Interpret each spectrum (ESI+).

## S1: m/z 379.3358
41.038  42 <C3H5+>;
57.069  219 <C4H9+>;
67.054  47 <C5H7+>;
69.069  1000 <C5H9+>;
81.070  61 <C6H9+>;
83.085  178 <C6H11+>;
93.070  84 <C7H9+>;
95.085  67 <C7H11+>;
105.069  64 <C8H9+>;
107.086  37;
109.099  50;
119.086  73 <C9H11+>;
121.102  35;
125.132  93 <C9H17+>;
131.085  42 <C10H11+>;
133.101  40;
135.115  65;
145.101  36;
147.117  81 <C11H15+>;
149.133  45 <C11H17+>;
159.117  190 <C12H15+>;
173.133  34;
185.133  39;
199.146  36;
253.195  75 <C19H25+>;
255.211  34;
309.256  58 <C23H33+ loss of C5H10>;
379.336  105 <C28H43+ (precursor)>
Assignment: The ion is C28H43+. Retention 12.1 min.
Chance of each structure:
- 0.26 Ergosterol, CC(C)C(C)C=CC(C)C1CCC2C3=CC=C4CC(O)CCC4(C)C3CCC21C as [M+H-H2O]+
- 0.08 CC(C)C(C)C=CC(C)C1CCC2C3C(O)C=C4CC(O)CCC4(C)C3CCC12C as [M+H-2H2O]+
- 0.04 CC1=C(C=CC2=CCCC3(C)C2CCC3C(C)C=CC(C)C(C)C)CC(O)CC1 as [M+H-H2O]+
- 0.03 ergosta-7,22-diene-3beta,6beta-diol, CC(C)C(C)C=CC(C)C1CCC2C3=CC(O)C4CC(O)CCC4(C)C3CCC21C as [M+H-2H2O]+
- 0.59 other

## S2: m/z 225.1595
57.069  90 <C4H9+>;
96.081  94 <C6H10N+>;
99.970  33;
120.085  62;
123.091  129 <C7H11N2+>;
123.109  36;
124.059  77;
137.071  474 <C7H9N2O+ loss of C5H12O>;
137.107  237 <C8H13N2+ loss of C4H8O2>;
141.101  138;
164.093  63;
165.102  608 <C9H13N2O+ loss of C3H8O>;
166.110  230 <C9H14N2O+•>;
167.118  95 <C9H15N2O+ loss of C3H6O>;
178.110  53;
179.118  573 <C10H15N2O+ loss of C2H6O>;
179.155  75;
182.104  459 <C9H14N2O2+•>;
193.133  1000 <C11H17N2O+ loss of CH4O>;
207.149  469 <C12H19N2O+ loss of H2O>;
208.157  339 <C12H20N2O+•>;
208.923  31;
225.160  897 <C12H21N2O2+ (precursor)>
Assignment: The ion is C12H21N2O2+. Retention 12.3 min.

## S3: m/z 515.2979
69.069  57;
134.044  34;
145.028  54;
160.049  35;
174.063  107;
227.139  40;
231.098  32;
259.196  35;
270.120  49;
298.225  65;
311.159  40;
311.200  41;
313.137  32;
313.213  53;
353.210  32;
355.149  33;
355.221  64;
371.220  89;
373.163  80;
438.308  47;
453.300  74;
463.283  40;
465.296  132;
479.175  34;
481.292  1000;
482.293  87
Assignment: Unassigned. Retention 12.4 min.

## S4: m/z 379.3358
41.038  35;
55.054  42 <C4H7+>;
57.069  266 <C4H9+>;
69.069  1000 <C5H9+>;
81.069  82 <C6H9+>;
83.085  295 <C6H11+>;
95.085  69 <C7H11+>;
121.101  46 <C9H13+>;
125.132  113 <C9H17+>;
131.085  43 <C10H11+>;
133.100  35;
145.101  108 <C11H13+>;
147.115  40;
157.100  37;
159.116  150 <C12H15+>;
173.132  46 <C13H17+>;
199.146  52;
201.164  36;
213.164  32;
215.179  32;
253.195  61 <C19H25+>;
295.242  34;
379.336  78 <C28H43+ (precursor)>
Assignment: The ion is C28H43+. Retention 12.1 min.
Chance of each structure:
- 0.26 Ergosterol, CC(C)C(C)C=CC(C)C1CCC2C3=CC=C4CC(O)CCC4(C)C3CCC21C as [M+H-H2O]+
- 0.08 CC(C)C(C)C=CC(C)C1CCC2C3C(O)C=C4CC(O)CCC4(C)C3CCC12C as [M+H-2H2O]+
- 0.04 CC1=C(C=CC2=CCCC3(C)C2CCC3C(C)C=CC(C)C(C)C)CC(O)CC1 as [M+H-H2O]+
- 0.03 ergosta-7,22-diene-3beta,6beta-diol, CC(C)C(C)C=CC(C)C1CCC2C3=CC(O)C4CC(O)CCC4(C)C3CCC21C as [M+H-2H2O]+
- 0.59 other

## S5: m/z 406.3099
109.100  8;
130.065  196 <C9H8N+>;
158.097  52 <C11H12N+>;
159.099  6;
160.111  39 <C11H14N+>;
161.133  9 <C12H17+>;
163.148  11 <C12H19+>;
224.141  6;
229.194  21 <C17H25+>;
247.205  7;
257.225  8 <C19H29+>;
259.240  7;
271.240  13 <C20H31+>;
306.222  43 <C22H28N+>;
350.248  16 <C24H32NO+ loss of C4H8>;
388.300  140 <C28H38N+ loss of H2O>;
389.303  9;
406.310  1000 <C28H40NO+ (precursor)>
Assignment: Ion C28H40NO+, likely [M+H]+ of C28H39NO; structure open. Retention 12.0 min.
Chance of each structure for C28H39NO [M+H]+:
- 0.13 Nominine, C=C1CCC2(C)C(C)CCC(O)C2(CCC=C(C)C)C1Cc1c[nH]c2ccccc12
- 0.04 CC(C)=CCCC1(C)C2=C(CCC1O)C(C)(Cc1c[nH]c3ccccc13)C(C)CC2
- 0.03 Thiersindole B, CC(C)=C1CCC2(C)C(O)CCC3C(C)(Cc4c[nH]c5ccccc45)C(C)CCC132
- 0.80 other

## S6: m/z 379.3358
57.070  249 <C4H9+>;
67.053  31 <C5H7+>;
69.070  618 <C5H9+>;
81.069  58 <C6H9+>;
83.085  300 <C6H11+>;
95.085  60 <C7H11+>;
107.085  51 <C8H11+>;
121.101  32 <C9H13+>;
123.115  58;
125.132  424 <C9H17+>;
133.100  40 <C10H13+>;
145.100  198 <C11H13+>;
147.116  30 <C11H15+>;
159.116  115 <C12H15+>;
161.132  48 <C12H17+>;
163.147  47 <C12H19+>;
173.132  46 <C13H17+>;
199.148  60 <C15H19+>;
201.163  45 <C15H21+>;
213.164  35 <C16H21+>;
225.162  37;
231.210  36 <C17H27+>;
239.180  37 <C18H23+>;
253.195  223 <C19H25+>;
283.241  33 <C21H31+ loss of C7H12>;
295.243  111 <C22H31+ loss of C6H12>;
309.257  182 <C23H33+ loss of C5H10>;
379.336  1000 <C28H43+ (precursor)>
Assignment: The ion is C28H43+. Retention 12.0 min.
Chance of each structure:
- 0.26 Ergosterol, CC(C)C(C)C=CC(C)C1CCC2C3=CC=C4CC(O)CCC4(C)C3CCC21C as [M+H-H2O]+
- 0.08 CC(C)C(C)C=CC(C)C1CCC2C3C(O)C=C4CC(O)CCC4(C)C3CCC12C as [M+H-2H2O]+
- 0.04 CC1=C(C=CC2=CCCC3(C)C2CCC3C(C)C=CC(C)C(C)C)CC(O)CC1 as [M+H-H2O]+
- 0.03 ergosta-7,22-diene-3beta,6beta-diol, CC(C)C(C)C=CC(C)C1CCC2C3=CC(O)C4CC(O)CCC4(C)C3CCC21C as [M+H-2H2O]+
- 0.59 other

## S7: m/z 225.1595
41.038  132 <C3H5+>;
84.079  163;
95.059  132;
95.085  130 <C7H11+>;
98.945  112;
108.067  40;
109.036  51;
125.107  84 <C7H13N2+>;
137.070  433 <C7H9N2O+ loss of C5H12O>;
138.114  135;
151.121  45;
152.028  38;
160.098  93;
164.094  84;
165.101  562 <C9H13N2O+ loss of C3H8O>;
166.111  259;
179.117  287 <C10H15N2O+ loss of C2H6O>;
179.153  40;
182.104  146 <C9H14N2O2+•>;
183.115  52;
193.133  1000 <C11H17N2O+ loss of CH4O>;
207.148  248 <C12H19N2O+ loss of H2O>;
208.157  296 <C12H20N2O+•>;
225.159  697 <C12H21N2O2+ (precursor)>
Assignment: The ion is C12H21N2O2+. Class: Diazines. Retention 12.4 min.

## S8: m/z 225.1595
42.033  74 <C2H4N+>;
43.053  96 <C3H7+>;
83.085  58 <C6H11+>;
95.073  90;
96.081  45 <C6H10N+>;
99.968  63;
123.091  40 <C7H11N2+>;
137.070  92;
137.106  45 <C8H13N2+ loss of C4H8O2>;
138.112  112;
151.089  63;
159.091  50 <C10H11N2+ loss of C2H10O2>;
165.102  133 <C9H13N2O+ loss of C3H8O>;
169.096  68 <C8H13N2O2+ loss of C4H8>;
178.106  42;
179.118  260 <C10H15N2O+ loss of C2H6O>;
179.153  119 <C11H19N2+ loss of CH2O2>;
193.133  1000 <C11H17N2O+ loss of CH4O>;
207.148  205 <C12H19N2O+ loss of H2O>;
208.156  59;
225.160  749 <C12H21N2O2+ (precursor)>
Assignment: The ion is C12H21N2O2+. Class: Diazines. Retention 12.5 min.

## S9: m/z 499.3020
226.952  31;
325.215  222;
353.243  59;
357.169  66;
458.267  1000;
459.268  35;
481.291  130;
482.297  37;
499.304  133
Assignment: No annotation. Retention 12.3 min.

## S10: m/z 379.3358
57.069  303 <C4H9+>;
69.069  534 <C5H9+>;
81.069  57 <C6H9+>;
83.086  220 <C6H11+>;
107.085  50 <C8H11+>;
109.101  31 <C8H13+>;
123.116  32 <C9H15+>;
125.132  423 <C9H17+>;
133.100  35;
137.132  29 <C10H17+>;
145.101  112 <C11H13+>;
147.115  56;
159.116  111 <C12H15+>;
161.131  28;
171.115  44;
173.131  57;
185.133  44 <C14H17+>;
191.179  38 <C14H23+>;
197.132  40 <C15H17+>;
199.148  67 <C15H19+>;
201.164  36 <C15H21+>;
231.211  38 <C17H27+>;
239.179  29 <C18H23+>;
245.228  42;
253.195  304 <C19H25+>;
295.242  155 <C22H31+ loss of C6H12>;
309.258  183 <C23H33+ loss of C5H10>;
379.336  1000 <C28H43+ (precursor)>
Assignment: The ion is C28H43+. Class: Steroids and steroid derivatives. Retention 12.0 min.
Chance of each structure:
- 0.26 Ergosterol, CC(C)C(C)C=CC(C)C1CCC2C3=CC=C4CC(O)CCC4(C)C3CCC21C as [M+H-H2O]+
- 0.08 CC(C)C(C)C=CC(C)C1CCC2C3C(O)C=C4CC(O)CCC4(C)C3CCC12C as [M+H-2H2O]+
- 0.04 CC1=C(C=CC2=CCCC3(C)C2CCC3C(C)C=CC(C)C(C)C)CC(O)CC1 as [M+H-H2O]+
- 0.03 ergosta-7,22-diene-3beta,6beta-diol, CC(C)C(C)C=CC(C)C1CCC2C3=CC(O)C4CC(O)CCC4(C)C3CCC21C as [M+H-2H2O]+
- 0.59 other

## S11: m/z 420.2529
43.053  70;
67.053  86 <C5H7+>;
69.034  60 <C4H5O+>;
69.068  62;
91.052  88;
93.070  58 <C7H9+>;
95.086  130 <C7H11+>;
105.070  67 <C8H9+>;
123.080  49 <C8H11O+>;
129.069  78 <C10H9+>;
130.065  322 <C9H8N+>;
133.099  52;
134.104  52;
143.073  58;
144.080  161 <C10H10N+>;
151.074  144 <C9H11O2+>;
167.079  84;
169.089  49;
171.117  59 <C13H15+>;
173.095  52 <C12H13O+>;
182.096  1000 <C13H12N+>;
183.103  62;
194.098  74;
196.111  73 <C14H14N+>;
250.157  50;
271.135  77;
274.155  50;
302.191  60 <C22H24N+>
Assignment: Ion C27H34NO3+, likely [M+H]+ of C27H33NO3; structure open. Retention 12.5 min.

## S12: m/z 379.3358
57.070  293 <C4H9+>;
67.054  40 <C5H7+>;
69.070  505 <C5H9+>;
83.085  247 <C6H11+>;
95.085  32 <C7H11+>;
109.101  44 <C8H13+>;
111.117  57 <C8H15+>;
123.115  54;
125.132  452 <C9H17+>;
145.101  112 <C11H13+>;
147.116  37 <C11H15+>;
149.133  40 <C11H17+>;
159.117  86 <C12H15+>;
161.132  35 <C12H17+>;
173.130  57;
175.148  41 <C13H19+>;
187.149  59 <C14H19+>;
199.148  74 <C15H19+>;
201.165  37;
203.178  33 <C15H23+>;
231.210  37 <C17H27+>;
253.195  219 <C19H25+>;
255.210  69 <C19H27+>;
283.240  50 <C21H31+ loss of C7H12>;
295.242  115 <C22H31+ loss of C6H12>;
309.256  145 <C23H33+ loss of C5H10>;
337.286  34 <C25H37+ loss of C3H6>;
379.336  1000 <C28H43+ (precursor)>
Assignment: The ion is C28H43+. Retention 12.1 min.
Chance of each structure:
- 0.26 Ergosterol, CC(C)C(C)C=CC(C)C1CCC2C3=CC=C4CC(O)CCC4(C)C3CCC21C as [M+H-H2O]+
- 0.08 CC(C)C(C)C=CC(C)C1CCC2C3C(O)C=C4CC(O)CCC4(C)C3CCC12C as [M+H-2H2O]+
- 0.04 CC1=C(C=CC2=CCCC3(C)C2CCC3C(C)C=CC(C)C(C)C)CC(O)CC1 as [M+H-H2O]+
- 0.03 ergosta-7,22-diene-3beta,6beta-diol, CC(C)C(C)C=CC(C)C1CCC2C3=CC(O)C4CC(O)CCC4(C)C3CCC21C as [M+H-2H2O]+
- 0.59 other

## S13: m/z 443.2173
125.024  38;
182.081  1000 <C9H12NO3+>;
184.076  247 <C12H10NO+>;
347.139  50 <C21H19N2O3+ loss of C3H12O3>;
365.149  118 <C21H21N2O4+ loss of C3H10O2>;
383.161  308 <C21H23N2O5+ loss of C3H8O>
Assignment: The ion is C24H31N2O6+. Retention 12.5 min.

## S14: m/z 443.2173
182.081  206 <C9H12NO3+>;
184.077  54;
365.149  295 <C21H21N2O4+ loss of C3H10O2>;
383.160  1000 <C21H23N2O5+ loss of C3H8O>;
425.207  440 <C24H29N2O5+ loss of H2O>;
443.219  278 <C24H31N2O6+ (precursor)>
Assignment: The ion is C24H31N2O6+. Retention 12.4 min.

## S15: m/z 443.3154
69.070  769 <C5H9+>;
83.084  181;
95.085  458 <C7H11+>;
119.084  170;
125.131  111 <C9H17+>;
143.086  164 <C11H11+>;
149.095  151 <C10H13O+>;
153.090  237 <C9H13O2+>;
157.102  200 <C12H13+>;
159.116  187 <C12H15+>;
171.118  215;
189.127  207 <C13H17O+>;
211.148  156 <C16H19+>;
213.125  115;
223.150  226;
232.150  155;
233.191  185;
255.172  148;
283.134  123;
283.169  147 <C19H23O2+>;
315.205  110;
315.232  1000 <C21H31O2+>;
327.231  108 <C22H31O2+>;
369.279  189 <C25H37O2+ loss of C3H6O2>;
379.301  152 <C27H39O+ loss of CH2O2 + H2O>;
394.321  229;
397.303  119;
425.304  409 <C28H41O3+ loss of H2O>
Assignment: The ion is C28H43O4+. Retention 12.2 min.

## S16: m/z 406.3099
81.069  70 <C6H9+>;
91.053  47;
95.085  75 <C7H11+>;
105.069  90 <C8H9+>;
106.064  41;
107.086  44 <C8H11+>;
109.101  42 <C8H13+>;
118.064  62 <C8H8N+>;
130.065  1000 <C9H8N+>;
133.101  98 <C10H13+>;
135.116  63 <C10H15+>;
149.131  54 <C11H17+>;
158.096  405 <C11H12N+>;
159.117  39;
160.111  262 <C11H14N+>;
161.131  36;
163.149  42 <C12H19+>;
175.148  52 <C13H19+>;
215.179  49 <C16H23+>;
229.194  111 <C17H25+>;
247.205  100 <C17H27O+>;
257.225  49 <C19H29+>;
271.243  81 <C20H31+>;
304.206  35;
306.221  189 <C22H28N+>;
350.248  69 <C24H32NO+ loss of C4H8>;
388.299  398 <C28H38N+ loss of H2O>;
406.310  878 <C28H40NO+ (precursor)>
Assignment: Ion C28H40NO+, likely [M+H]+ of C28H39NO; structure open. Retention 12.0 min.

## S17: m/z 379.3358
41.038  50 <C3H5+>;
57.070  209 <C4H9+>;
67.054  61 <C5H7+>;
69.070  1000 <C5H9+>;
81.070  54 <C6H9+>;
83.085  205 <C6H11+>;
91.053  39;
93.070  32;
95.085  80 <C7H11+>;
107.084  38;
123.116  64 <C9H15+>;
125.132  91 <C9H17+>;
131.085  40 <C10H11+>;
133.099  64;
145.102  36;
147.115  43;
149.132  34;
157.101  54 <C12H13+>;
159.116  87 <C12H15+>;
161.131  60 <C12H17+>;
171.116  39;
175.149  48 <C13H19+>;
199.147  46 <C15H19+>;
253.194  116 <C19H25+>;
267.209  39;
295.240  46 <C22H31+ loss of C6H12>;
309.261  36;
379.336  78 <C28H43+ (precursor)>
Assignment: The ion is C28H43+. Retention 12.1 min.
Chance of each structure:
- 0.26 Ergosterol, CC(C)C(C)C=CC(C)C1CCC2C3=CC=C4CC(O)CCC4(C)C3CCC21C as [M+H-H2O]+
- 0.08 CC(C)C(C)C=CC(C)C1CCC2C3C(O)C=C4CC(O)CCC4(C)C3CCC12C as [M+H-2H2O]+
- 0.04 CC1=C(C=CC2=CCCC3(C)C2CCC3C(C)C=CC(C)C(C)C)CC(O)CC1 as [M+H-H2O]+
- 0.03 ergosta-7,22-diene-3beta,6beta-diol, CC(C)C(C)C=CC(C)C1CCC2C3=CC(O)C4CC(O)CCC4(C)C3CCC21C as [M+H-2H2O]+
- 0.59 other

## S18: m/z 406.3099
81.069  38 <C6H9+>;
83.085  38 <C6H11+>;
95.085  86 <C7H11+>;
105.070  138 <C8H9+>;
109.100  55 <C8H13+>;
119.085  59 <C9H11+>;
130.065  894 <C9H8N+>;
133.100  46 <C10H13+>;
135.116  85 <C10H15+>;
149.132  47 <C11H17+>;
158.096  578 <C11H12N+>;
159.116  60 <C12H15+>;
160.112  290 <C11H14N+>;
161.132  54 <C12H17+>;
163.148  41 <C12H19+>;
175.148  44 <C13H19+>;
187.147  37 <C14H19+>;
201.162  40;
203.180  48 <C15H23+>;
215.179  40 <C16H23+>;
229.195  201 <C17H25+>;
247.205  105 <C17H27O+>;
271.241  141 <C20H31+>;
289.252  55 <C20H33O+>;
306.222  231 <C22H28N+>;
350.249  76 <C24H32NO+ loss of C4H8>;
388.301  554 <C28H38N+ loss of H2O>;
406.311  1000 <C28H40NO+ (precursor)>
Assignment: Ion C28H40NO+, likely [M+H]+ of C28H39NO; structure open. Retention 12.1 min.

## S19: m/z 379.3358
41.038  37;
57.069  312 <C4H9+>;
69.070  1000 <C5H9+>;
81.070  50 <C6H9+>;
83.085  253 <C6H11+>;
93.069  58 <C7H9+>;
95.085  99 <C7H11+>;
105.069  37;
107.085  49 <C8H11+>;
109.100  48;
121.100  38;
125.132  76 <C9H17+>;
135.117  34;
145.101  133 <C11H13+>;
147.118  35;
149.133  39;
159.116  146 <C12H15+>;
161.132  43 <C12H17+>;
199.147  93 <C15H19+>;
253.194  46 <C19H25+>;
379.336  53 <C28H43+ (precursor)>
Assignment: The ion is C28H43+. Class: Steroids and steroid derivatives. Retention 12.0 min.
Chance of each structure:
- 0.26 Ergosterol, CC(C)C(C)C=CC(C)C1CCC2C3=CC=C4CC(O)CCC4(C)C3CCC21C as [M+H-H2O]+
- 0.08 CC(C)C(C)C=CC(C)C1CCC2C3C(O)C=C4CC(O)CCC4(C)C3CCC12C as [M+H-2H2O]+
- 0.04 CC1=C(C=CC2=CCCC3(C)C2CCC3C(C)C=CC(C)C(C)C)CC(O)CC1 as [M+H-H2O]+
- 0.03 ergosta-7,22-diene-3beta,6beta-diol, CC(C)C(C)C=CC(C)C1CCC2C3=CC(O)C4CC(O)CCC4(C)C3CCC21C as [M+H-2H2O]+
- 0.59 other

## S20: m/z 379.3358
57.070  320 <C4H9+>;
67.054  103 <C5H7+>;
69.069  359 <C5H9+>;
79.052  61;
81.070  36 <C6H9+>;
83.085  113 <C6H11+>;
91.055  59 <C7H7+>;
95.085  60 <C7H11+>;
123.114  17;
125.132  331 <C9H17+>;
133.099  45;
135.115  45;
137.132  37 <C10H17+>;
145.099  34;
145.889  17;
157.102  68 <C12H13+>;
159.116  65 <C12H15+>;
161.133  32;
175.150  21;
199.147  85 <C15H19+>;
231.207  32;
247.242  19 <C18H31+>;
253.194  235 <C19H25+>;
295.242  55 <C22H31+ loss of C6H12>;
309.259  102 <C23H33+ loss of C5H10>;
311.059  19;
376.758  18;
379.336  1000 <C28H43+ (precursor)>
Assignment: The ion is C28H43+. Class: Steroids and steroid derivatives. Retention 12.2 min.
Chance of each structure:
- 0.26 Ergosterol, CC(C)C(C)C=CC(C)C1CCC2C3=CC=C4CC(O)CCC4(C)C3CCC21C as [M+H-H2O]+
- 0.08 CC(C)C(C)C=CC(C)C1CCC2C3C(O)C=C4CC(O)CCC4(C)C3CCC12C as [M+H-2H2O]+
- 0.04 CC1=C(C=CC2=CCCC3(C)C2CCC3C(C)C=CC(C)C(C)C)CC(O)CC1 as [M+H-H2O]+
- 0.03 ergosta-7,22-diene-3beta,6beta-diol, CC(C)C(C)C=CC(C)C1CCC2C3=CC(O)C4CC(O)CCC4(C)C3CCC21C as [M+H-2H2O]+
- 0.59 other

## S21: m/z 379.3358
41.038  35;
55.054  34;
57.069  235 <C4H9+>;
69.070  1000 <C5H9+>;
81.069  101 <C6H9+>;
83.085  272 <C6H11+>;
95.085  79 <C7H11+>;
105.069  36;
107.085  56 <C8H11+>;
119.085  41 <C9H11+>;
123.116  66 <C9H15+>;
125.132  77 <C9H17+>;
133.101  44 <C10H13+>;
143.085  33;
145.101  179 <C11H13+>;
147.116  38;
159.116  167 <C12H15+>;
171.116  49 <C13H15+>;
173.132  48 <C13H17+>;
199.148  30;
201.163  55 <C15H21+>;
239.179  43 <C18H23+>;
253.195  89 <C19H25+>;
309.258  38;
379.335  68 <C28H43+ (precursor)>
Assignment: The ion is C28H43+. Retention 12.0 min.
Chance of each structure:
- 0.26 Ergosterol, CC(C)C(C)C=CC(C)C1CCC2C3=CC=C4CC(O)CCC4(C)C3CCC21C as [M+H-H2O]+
- 0.08 CC(C)C(C)C=CC(C)C1CCC2C3C(O)C=C4CC(O)CCC4(C)C3CCC12C as [M+H-2H2O]+
- 0.04 CC1=C(C=CC2=CCCC3(C)C2CCC3C(C)C=CC(C)C(C)C)CC(O)CC1 as [M+H-H2O]+
- 0.03 ergosta-7,22-diene-3beta,6beta-diol, CC(C)C(C)C=CC(C)C1CCC2C3=CC(O)C4CC(O)CCC4(C)C3CCC21C as [M+H-2H2O]+
- 0.59 other

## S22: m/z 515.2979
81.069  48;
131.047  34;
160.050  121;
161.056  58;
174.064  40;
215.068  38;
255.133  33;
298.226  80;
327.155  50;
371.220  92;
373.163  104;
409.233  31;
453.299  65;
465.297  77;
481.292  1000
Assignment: No confident match or formula. Retention 12.4 min.

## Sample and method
Sample origin: Aspergillus section Flavi
Instrument: Agilent Quadrupole Time-of-Flight LC/MS
Preparation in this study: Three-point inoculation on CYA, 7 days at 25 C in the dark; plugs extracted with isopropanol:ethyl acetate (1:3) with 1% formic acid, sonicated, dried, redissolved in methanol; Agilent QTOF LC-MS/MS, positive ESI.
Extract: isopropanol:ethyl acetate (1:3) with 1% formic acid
Time: 7 days
Material: agar culture plugs
Medium: Czapek yeast agar (CYA)
Dataset: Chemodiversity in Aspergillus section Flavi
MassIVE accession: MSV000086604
